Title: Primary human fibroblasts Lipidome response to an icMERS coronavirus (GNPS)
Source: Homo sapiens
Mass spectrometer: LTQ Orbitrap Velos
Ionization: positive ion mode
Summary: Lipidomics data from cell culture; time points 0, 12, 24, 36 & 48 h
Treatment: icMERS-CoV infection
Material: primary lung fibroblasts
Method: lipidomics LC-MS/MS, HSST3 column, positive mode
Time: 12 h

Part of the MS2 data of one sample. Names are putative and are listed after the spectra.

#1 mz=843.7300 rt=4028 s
#1 184.0731 | 100.0 <C5H15NO4P+>
#2 185.1541 | 3.2
#3 496.5850 | 3.1
#4 524.6380 | 3.9
#5 587.6536 | 2.2
#6 658.7377 | 2.9
#7 702.8745 | 2.8
#8 755.8197 | 2.4
#9 769.8395 | 4.6
#10 781.9460 | 4.3
#11 783.9510 | 12.4
#12 784.8435 | 3.0
#13 785.9686 | 5.4
#14 797.9752 | 3.2
#15 807.9724 | 4.7
#16 811.6658 | 4.1
#17 824.9536 | 8.4
#18 825.9459 | 91.9
#19 826.9608 | 9.9
#2 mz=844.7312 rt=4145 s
#1 93.0698 | 5.2 <C7H9+>
#2 95.0854 | 16.0 <C7H11+>
#3 97.1010 | 5.2 <C7H13+>
#4 107.0853 | 4.2 <C8H11+>
#5 109.1010 | 10.5 <C8H13+>
#6 111.1168 | 2.6 <C8H15+>
#7 119.0852 | 2.2 <C9H11+>
#8 121.1009 | 9.4 <C9H13+>
#9 123.1166 | 6.8 <C9H15+>
#10 124.9995 | 5.6
#11 133.1008 | 2.3 <C10H13+>
#12 135.1165 | 8.1 <C10H15+>
#13 137.1321 | 4.0 <C10H17+>
#14 149.1321 | 4.2 <C11H17+>
#15 163.1479 | 2.8 <C12H19+>
#16 184.0728 | 100.0 <C9H12O4+•>
#17 185.0765 | 4.1
#18 237.2209 | 3.2 <C16H29O+>
#19 263.2357 | 2.3 <C18H31O+>
#20 547.4705 | 5.9 <C35H63O4+>
#21 573.4855 | 6.1 <C37H65O4+>
#22 599.5015 | 2.3 <C39H67O4+>
#3 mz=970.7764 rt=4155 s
#1 91.0541 | 48.3 <C7H7+>
#2 93.0697 | 34.3 <C7H9+>
#3 95.0854 | 53.4 <C7H11+>
#4 105.0696 | 36.8 <C8H9+>
#5 107.0853 | 26.5 <C8H11+>
#6 109.1010 | 33.4 <C8H13+>
#7 117.0696 | 36.2 <C9H9+>
#8 119.0852 | 45.3 <C9H11+>
#9 121.1009 | 32.2 <C9H13+>
#10 129.0696 | 20.1 <C10H9+>
#11 131.0852 | 51.1 <C10H11+>
#12 133.1008 | 35.4 <C10H13+>
#13 135.1164 | 20.7 <C10H15+>
#14 145.1007 | 38.5 <C11H13+>
#15 147.1164 | 19.9 <C11H15+>
#16 159.1162 | 27.4 <C12H15+>
#17 171.1162 | 19.9 <C13H15+>
#18 173.1319 | 21.7 <C13H17+>
#19 184.0727 | 100.0 <C9H12O4+•>
#20 201.1629 | 26.3 <C15H21+>
#21 623.5007 | 35.3 <C41H67O4+>
#22 625.5173 | 97.6 <C41H69O4+>
#4 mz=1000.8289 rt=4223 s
#1 91.0541 | 57.9 <C7H7+>
#2 93.0697 | 34.7 <C7H9+>
#3 95.0854 | 60.8 <C7H11+>
#4 105.0697 | 44.4 <C8H9+>
#5 107.0853 | 32.3 <C8H11+>
#6 109.1009 | 42.0 <C8H13+>
#7 117.0695 | 38.6 <C9H9+>
#8 119.0852 | 54.2 <C9H11+>
#9 121.1008 | 45.0 <C9H13+>
#10 131.0852 | 62.2 <C10H11+>
#11 133.1007 | 44.6 <C10H13+>
#12 135.1163 | 30.4 <C10H15+>
#13 145.1007 | 51.5 <C11H13+>
#14 147.1163 | 23.5 <C11H15+>
#15 159.1165 | 39.9 <C12H15+>
#16 171.1162 | 23.5 <C13H15+>
#17 173.1319 | 28.2 <C13H17+>
#18 184.0728 | 30.5
#19 201.1628 | 31.0 <C15H21+>
#20 313.2513 | 30.4 <C22H33O+>
#21 653.5482 | 100.0 <C43H73O4+>
#22 699.5303 | 23.7 <C47H71O4+>
#5 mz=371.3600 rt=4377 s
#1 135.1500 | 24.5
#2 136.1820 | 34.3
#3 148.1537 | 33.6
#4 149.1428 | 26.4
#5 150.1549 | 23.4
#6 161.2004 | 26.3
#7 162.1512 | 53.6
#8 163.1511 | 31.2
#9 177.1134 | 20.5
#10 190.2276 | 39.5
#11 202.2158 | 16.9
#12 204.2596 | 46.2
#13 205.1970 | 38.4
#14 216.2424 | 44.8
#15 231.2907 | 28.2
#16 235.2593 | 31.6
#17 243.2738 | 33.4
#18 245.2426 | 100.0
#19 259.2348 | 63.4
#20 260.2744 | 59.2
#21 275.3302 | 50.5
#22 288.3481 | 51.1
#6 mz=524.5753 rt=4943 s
#1 268.3011 | 19.9 <C18H38N+>
#2 423.4323 | 5.9
#3 450.4054 | 5.7
#4 464.4118 | 15.1
#5 465.3877 | 11.2
#6 466.3595 | 7.6
#7 506.5635 | 100.0 <C35H72N+ (loss of H2O)>
#8 508.3068 | 5.7
#9 516.2181 | 8.9

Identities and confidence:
1 (843.7300): Fragments are those of a sphingomyelin. Mass fits SM 44:1;O2, C49H99N2O6P, as [M+H]+.
2 (844.7312): Lipid TG 50:4 (C53H94O6, [M+NH4]+), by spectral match. Class: triacylglycerol.
3 (970.7764): Formula only (level 4): C63H100O6, [M+NH4]+.
4 (1000.8289): [M+NH4]+ of TG 62:10, C65H106O6 (rule-based lipid annotation).
5 (371.3600): Not annotated.
6 (524.5753): Ion formula C35H74NO+; adduct and structure open. Confidence 0.98.
Candidates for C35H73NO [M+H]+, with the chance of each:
- N-heptadecyl-N-octadecylhydroxylamine, CCCCCCCCCCCCCCCCCCN(O)CCCCCCCCCCCCCCCCC 0.27
- 18-(heptadecylamino)octadecan-7-ol, CCCCCCCCCCCCCCCCCNCCCCCCCCCCCC(O)CCCCCC 0.05
- other 0.68
